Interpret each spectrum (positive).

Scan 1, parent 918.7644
67.0532 ; intensité 21 <C5H7+>
77.0396 ; intensité 11
95.0844 ; intensité 13 <C7H11+>
119.0890 ; intensité 12
227.1780 ; intensité 11 <C17H23+>
243.2082 ; intensité 18
293.2197 ; intensité 14
311.2393 ; intensité 28
311.9777 ; intensité 11
313.2741 ; intensité 14 <C19H37O3+>
327.2867 ; intensité 16
381.2965 ; intensité 14
519.4341 ; intensité 11
573.4885 ; intensité 100 <C37H65O4+>
597.4931 ; intensité 14
599.5002 ; intensité 27 <C39H67O4+>
600.5079 ; intensité 25 <C39H68O4+•>
605.5477 ; intensité 17 <C39H73O4+>
619.5316 ; intensité 27
623.5016 ; intensité 13 <C41H67O4+>
645.4849 ; intensité 13 <C43H65O4+>
901.7323 ; intensité 19 <C59H97O6+ (NH3 lost)>
Result: Composition C59H100NO6+; not identified further. Likely class: Glycerolipids. Observed at 462 s.

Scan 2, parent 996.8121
116.0794 ; intensité 20
149.1322 ; intensité 37 <C11H17+>
183.1196 ; intensité 23
185.1330 ; intensité 21 <C14H17+>
203.1758 ; intensité 11
255.1711 ; intensité 9
293.2222 ; intensité 11
313.2736 ; intensité 11 <C19H37O3+>
531.4389 ; intensité 9
533.4521 ; intensité 12
640.4899 ; intensité 9 <C40H66NO5+>
651.5305 ; intensité 27 <C43H71O4+>
652.5402 ; intensité 16
696.4998 ; intensité 7 <C46H66NO4+>
961.7667 ; intensité 5 <C65H101O5+ (H2O + NH3 lost)>
979.6469 ; intensité 6
979.7808 ; intensité 5
996.8024 ; intensité 100 <precursor>
Result: Composition C65H106NO6+; not identified further. Likely class: Glycerolipids. Observed at 467 s.

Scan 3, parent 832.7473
73.0453 ; intensité 9
95.0858 ; intensité 11 <C7H11+>
184.0725 ; intensité 100
219.8120 ; intensité 11
535.4711 ; intensité 24 <C34H63O4+>
537.4875 ; intensité 6 <C34H65O4+>
547.4750 ; intensité 9 <C35H63O4+>
549.4965 ; intensité 9
551.5000 ; intensité 15 <C35H67O4+>
559.4711 ; intensité 25 <C36H63O4+>
572.5501 ; intensité 10 <C39H72O2+•>
573.5585 ; intensité 15 <C39H73O2+>
575.5023 ; intensité 29 <C37H67O4+>
576.4994 ; intensité 16 <C36H66NO4+>
577.5207 ; intensité 8 <C37H69O4+>
Result: [M+NH4]+ of TG 49:3, C52H94O6 (rule-based lipid annotation). Sum composition; the individual chains are not resolved. Observed at 470 s.

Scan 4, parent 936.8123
131.0858 ; intensité 14 <C10H11+>
133.0881 ; intensité 32
189.1293 ; intensité 14
251.2367 ; intensité 7 <C17H31O+>
287.2778 ; intensité 12
311.2409 ; intensité 34
447.2714 ; intensité 5 <C26H39O6+>
591.5316 ; intensité 100 <C38H71O4+>
591.7173 ; intensité 12
592.5349 ; intensité 18
618.5504 ; intensité 6
624.0370 ; intensité 13
637.5195 ; intensité 31 <C42H69O4+>
649.5186 ; intensité 46 <C43H69O4+>
650.5294 ; intensité 17 <C43H70O4+•>
657.5860 ; intensité 17
663.5229 ; intensité 8
936.8006 ; intensité 27 <precursor>
Result: Composition C60H106NO6+; not identified further. Likely class: Glycerolipids. Observed at 475 s.

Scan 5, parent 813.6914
86.0942 ; intensité 17
184.0722 ; intensité 100 <C5H15NO4P+>
185.0737 ; intensité 17
267.2137 ; intensité 13
515.3903 ; intensité 22
536.2996 ; intensité 11
673.5089 ; intensité 4
813.6832 ; intensité 19 <precursor>
Result: Level 3: SM 42:2;O2 | C47H93N2O6P | [M+H]+. Observed at 495 s.

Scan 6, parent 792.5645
85.1000 ; intensité 18 <C6H13+>
89.0594 ; intensité 24
119.0846 ; intensité 9 <C9H11+>
130.1590 ; intensité 29 <C8H20N+>
135.1156 ; intensité 10
137.1279 ; intensité 11
159.0769 ; intensité 20
177.1107 ; intensité 10
177.1622 ; intensité 20
184.0696 ; intensité 45
217.1915 ; intensité 18
223.1489 ; intensité 8 <C17H19+>
251.1688 ; intensité 9
274.1099 ; intensité 12
307.2417 ; intensité 8 <C23H31+>
340.0751 ; intensité 10
341.3037 ; intensité 10 <C21H41O3+>
385.2737 ; intensité 9 <C25H37O3+>
537.4417 ; intensité 37 <C33H62O3P+>
651.5350 ; intensité 100 <C43H71O4+>
652.5427 ; intensité 68 <C39H75NO4P+>
669.5496 ; intensité 21
Result: [M+H]+ of PE 40:6, C45H78NO8P (rule-based lipid annotation). Observed at 512 s.

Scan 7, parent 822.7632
237.2214 ; intensité 7 <C16H29O+>
314.2784 ; intensité 12
413.3163 ; intensité 6
425.2114 ; intensité 42
521.4529 ; intensité 8 <C33H61O4+>
523.4708 ; intensité 58 <C33H63O4+>
524.4761 ; intensité 13
538.4953 ; intensité 10
549.4874 ; intensité 100 <C35H65O4+>
550.4894 ; intensité 22
551.5001 ; intensité 76 <C35H67O4+>
552.7809 ; intensité 35
565.3128 ; intensité 14
576.5067 ; intensité 18 <C37H68O4+•>
577.5151 ; intensité 39 <C37H69O4+>
629.0630 ; intensité 7
822.7598 ; intensité 17 <precursor>
Result: Level 3: TG 48:1 | C51H96O6 | [M+NH4]+. Observed at 518 s.

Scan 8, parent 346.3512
91.0538 ; intensité 100 <C7H7+>
254.2807 ; intensité 5
255.2827 ; intensité 19
Result: Composition C24H44N+; not identified further. Likely class: Benzene and substituted derivatives. Observed at 576 s.
Chance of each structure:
  benzyl-dimethyl-pentadecylazanium, CCCCCCCCCCCCCCC[N+](C)(C)Cc1ccccc1 as [M]+, p=0.39
  N-benzylheptadecan-1-amine, CCCCCCCCCCCCCCCCCNCc1ccccc1 as [M+H]+, p=0.10
  N-benzyl-N-methylhexadecan-1-amine, CCCCCCCCCCCCCCCCN(C)Cc1ccccc1 as [M+H]+, p=0.03
  not listed, p=0.48

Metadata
MS platform: 6560 Q-TOF LC/MS
Study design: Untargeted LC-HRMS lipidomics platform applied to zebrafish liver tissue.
This injection: run type: pooled QC
Project: Lipidomics of zebrafish liver tissues
Tags: lipidomics
